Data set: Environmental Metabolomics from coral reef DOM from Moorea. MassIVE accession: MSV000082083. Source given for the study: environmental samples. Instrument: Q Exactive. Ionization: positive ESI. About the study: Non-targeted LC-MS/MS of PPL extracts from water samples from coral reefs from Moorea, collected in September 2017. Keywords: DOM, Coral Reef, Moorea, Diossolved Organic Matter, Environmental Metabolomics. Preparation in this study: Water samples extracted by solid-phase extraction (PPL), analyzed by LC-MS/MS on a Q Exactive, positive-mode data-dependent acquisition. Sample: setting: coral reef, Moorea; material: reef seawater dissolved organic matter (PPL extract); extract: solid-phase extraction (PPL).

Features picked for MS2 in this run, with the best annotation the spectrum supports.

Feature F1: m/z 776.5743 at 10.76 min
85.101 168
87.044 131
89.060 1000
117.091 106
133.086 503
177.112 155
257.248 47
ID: Likely formula C38H78O14 ([M+NH4]+, ion C38H82NO14+).
Ranked candidates for C38H78O14 [M+NH4]+: CCCCCCCCCCCCOCCOCCOCCOCCOCCOCCOCCOCCOCCOCCOCCOCCOCCO: 30% | not listed: 70%
Fragment ions: 257.248: C16H33O2+ | 177.112: C8H17O4+ | 117.091: C6H13O2+ | 89.060: C4H9O2+ | 87.044: C4H7O2+ | 85.101: C6H13+

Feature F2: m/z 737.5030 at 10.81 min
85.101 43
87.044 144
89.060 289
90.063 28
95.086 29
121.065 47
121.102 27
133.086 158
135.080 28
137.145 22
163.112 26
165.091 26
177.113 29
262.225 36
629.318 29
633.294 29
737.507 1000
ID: Likely formula C36H74O13 ([M+Na]+, ion C36H74NaO13+). Class: Organooxygen compounds. Another ion of the same compound would help confirm this.
Fragment ions: 737.507: C36H74NaO13+ precursor | 177.113: C8H17O4+ | 165.091: C10H13O2+ | 163.112: C11H15O+ | 135.080: C9H11O+ | 121.102: C9H13+ | 121.065: C8H9O+ | 95.086: C7H11+ | 89.060: C4H9O2+ | 87.044: C4H7O2+ | 85.101: C6H13+

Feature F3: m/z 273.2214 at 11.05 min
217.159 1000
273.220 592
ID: Ion formula C19H29O+; adduct and structure open.
Fragment ions: 273.220: C19H29O+ precursor | 217.159: C15H21O+ (loss of C4H8)

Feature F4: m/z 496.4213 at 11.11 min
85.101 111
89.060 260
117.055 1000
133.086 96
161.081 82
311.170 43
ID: Likely formula C26H54O7 ([M+NH4]+, ion C26H58NO7+). Class: Organooxygen compounds.
Ranked candidates for C26H54O7 [M+NH4]+: 3,6,9,12,15,18-Hexaoxadotriacontan-1-ol, CCCCCCCCCCCCCCOCCOCCOCCOCCOCCOCCO: 11% | CCCCCCCCCCCCCOCCOCCOCCOCCOCCOCCOC: 5% | not listed: 84%
Fragment ions: 161.081: C7H13O4+ | 117.055: C5H9O3+ | 85.101: C6H13+

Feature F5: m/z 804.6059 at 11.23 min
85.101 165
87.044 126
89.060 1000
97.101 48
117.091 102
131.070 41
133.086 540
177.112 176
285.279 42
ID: Likely formula C40H82O14 ([M+NH4]+, ion C40H86NO14+). Class: Organooxygen compounds.
Ranked candidates for C40H82O14 [M+NH4]+: CCCCCCCCCCCCCCOCCOCCOCCOCCOCCOCCOCCOCCOCCOCCOCCOCCOCCO: 49% | not listed: 51%
Fragment ions: 285.279: C18H37O2+ | 177.112: C8H17O4+ | 131.070: C6H11O3+ | 117.091: C6H13O2+ | 97.101: C7H13+ | 89.060: C4H9O2+ | 87.044: C4H7O2+ | 85.101: C6H13+
